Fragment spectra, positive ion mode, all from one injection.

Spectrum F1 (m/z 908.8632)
71.0862 <76%> (C5H11+)
81.0705 <61%> (C6H9+)
83.0861 <49%> (C6H11+)
85.1018 <56%> (C6H13+)
95.0861 <100%> (C7H11+)
97.1017 <49%> (C7H13+)
109.1016 <59%> (C8H13+)
607.5660 <48%> (C39H75O4+)
635.5966 <72%>
663.6274 <52%>
Interpretation: [M+NH4]+ of TG 54:0, C57H110O6 (rule-based lipid annotation). Sum composition; the individual chains are not resolved. tR 28.4 min.

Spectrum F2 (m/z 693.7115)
57.0707 <79%> (C4H9+)
71.0862 <67%> (C5H11+)
83.0862 <57%> (C6H11+)
85.1018 <59%> (C6H13+)
95.0860 <46%> (C7H11+)
97.1017 <46%> (C7H13+)
135.1169 <44%> (C10H15+)
163.1483 <42%> (C12H19+)
219.2108 <100%> (C16H27+)
237.2213 <51%> (C16H29O+)
Interpretation: Best formula C46H92O3 as [M+H]+; not identified further. tR 27.7 min.

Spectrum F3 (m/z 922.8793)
71.0862 <94%> (C5H11+)
81.0705 <62%> (C6H9+)
83.0861 <59%> (C6H11+)
85.1018 <61%> (C6H13+)
95.0861 <100%> (C7H11+)
97.1017 <47%> (C7H13+)
109.1016 <74%> (C8H13+)
123.1170 <41%> (C9H15+)
523.4722 <41%> (C33H63O4+)
649.6129 <91%> (C42H81O4+)
Interpretation: Level 3: TG 55:0 | C58H112O6 | [M+NH4]+. Only the total of carbons and double bonds is known. tR 28.6 min.

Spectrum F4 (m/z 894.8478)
71.0862 <94%> (C5H11+)
81.0705 <53%> (C6H9+)
83.0861 <57%> (C6H11+)
85.1018 <72%> (C6H13+)
95.0861 <100%> (C7H11+)
97.1017 <49%> (C7H13+)
109.1016 <64%> (C8H13+)
621.5807 <81%>
635.5968 <63%> (C41H79O4+)
649.6115 <50%>
Interpretation: Lipid: TG 53:0 (C56H108O6, [M+NH4]+). Sum composition; the individual chains are not resolved. tR 28.3 min.

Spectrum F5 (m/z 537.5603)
57.0707 <100%> (C4H9+)
71.0862 <95%> (C5H11+)
75.0267 <36%>
85.1017 <60%> (C6H13+)
89.0602 <30%>
93.0371 <77%>
95.0860 <22%> (C7H11+)
103.0758 <28%> (C5H11O2+)
257.2473 <37%> (C16H33O2+)
285.2784 <59%>
Interpretation: C36H73O2+; most likely C36H72O2 as [M+H]+. No structure assigned. (p = 0.95). tR 27.5 min.

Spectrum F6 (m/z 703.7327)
57.0707 <90%> (C4H9+)
69.0706 <57%> (C5H9+)
71.0862 <100%> (C5H11+)
83.0861 <68%> (C6H11+)
85.1018 <69%> (C6H13+)
95.0860 <52%> (C7H11+)
97.1017 <54%> (C7H13+)
135.1169 <66%> (C10H15+)
149.1325 <60%> (C11H17+)
219.2107 <93%> (C16H27+)
Interpretation: Formula only (level 4): C48H94O2, [M+H]+. tR 28.0 min.

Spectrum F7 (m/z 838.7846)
71.0862 <50%> (C5H11+)
81.0705 <40%> (C6H9+)
83.0861 <41%> (C6H11+)
85.1017 <34%> (C6H13+)
95.0860 <63%> (C7H11+)
97.1016 <30%> (C7H13+)
109.1015 <43%> (C8H13+)
239.2368 <22%> (C16H31O+)
551.5028 <57%>
565.5185 <100%>
Interpretation: [M+NH4]+ of TG 49:0, C52H100O6 (rule-based lipid annotation). Sum composition; the individual chains are not resolved. tR 27.4 min.

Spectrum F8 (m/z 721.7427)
57.0707 <90%> (C4H9+)
69.0706 <47%> (C5H9+)
71.0862 <91%> (C5H11+)
81.0705 <56%> (C6H9+)
83.0861 <70%> (C6H11+)
85.1018 <45%> (C6H13+)
97.1017 <55%> (C7H13+)
149.1325 <47%> (C11H17+)
219.2108 <100%> (C16H27+)
237.2215 <69%> (C16H29O+)
Interpretation: Best formula C48H96O3 as [M+H]+; not identified further. tR 28.1 min.

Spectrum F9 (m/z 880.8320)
71.0862 <59%> (C5H11+)
81.0705 <35%> (C6H9+)
83.0861 <29%> (C6H11+)
85.1018 <40%> (C6H13+)
95.0861 <59%> (C7H11+)
97.1017 <34%> (C7H13+)
109.1016 <36%> (C8H13+)
123.1171 <23%> (C9H15+)
579.5342 <100%> (C37H71O4+)
607.5657 <58%> (C39H75O4+)
Interpretation: Level 3: TG 52:0 | C55H106O6 | [M+NH4]+. tR 28.0 min.

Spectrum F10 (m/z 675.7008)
57.0707 <71%> (C4H9+)
71.0862 <77%> (C5H11+)
83.0861 <61%> (C6H11+)
85.1017 <49%> (C6H13+)
97.1017 <47%> (C7H13+)
121.1014 <39%> (C9H13+)
135.1169 <57%> (C10H15+)
149.1325 <55%> (C11H17+)
219.2106 <100%> (C16H27+)
237.2212 <57%> (C16H29O+)
Interpretation: Ion C46H91O2+; neutral C46H90O2, RDBE 2; structure open. tR 27.6 min.

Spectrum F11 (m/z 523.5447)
57.0708 <100%> (C4H9+)
71.0863 <81%> (C5H11+)
75.0267 <31%>
81.0705 <38%> (C6H9+)
83.0862 <25%> (C6H11+)
85.1017 <54%> (C6H13+)
93.0372 <76%>
95.0860 <50%> (C7H11+)
97.1017 <27%> (C7H13+)
109.1015 <25%> (C8H13+)
Interpretation: The ion is C35H71O2+. (p = 0.92). tR 27.4 min.

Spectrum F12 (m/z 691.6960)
69.0706 <53%> (C5H9+)
81.0705 <65%> (C6H9+)
83.0861 <74%> (C6H11+)
95.0860 <100%> (C7H11+)
97.1017 <57%> (C7H13+)
109.1015 <82%> (C8H13+)
111.1171 <44%> (C8H15+)
123.1171 <42%> (C9H15+)
135.1169 <41%> (C10H15+)
271.2266 <42%> (C16H31O3+)
Interpretation: Best ion formula, uncertain: C46H91O3+. (p = 0.51). tR 27.9 min.

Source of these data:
Species named by the depositors: Bathymodiolus antarcticus|1684310
Acquired on: Q Exactive
Preparation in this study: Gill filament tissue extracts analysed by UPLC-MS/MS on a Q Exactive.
Study design: Spatial metabolomics of deep-sea mussel gill tissue hosting intracellular symbiotic bacteria. The UPLC-MS/MS assay profiles gill filament extracts from several Bathymodiolus and related mussel species, alongside blanks.
Sample: material: gill filament
Title: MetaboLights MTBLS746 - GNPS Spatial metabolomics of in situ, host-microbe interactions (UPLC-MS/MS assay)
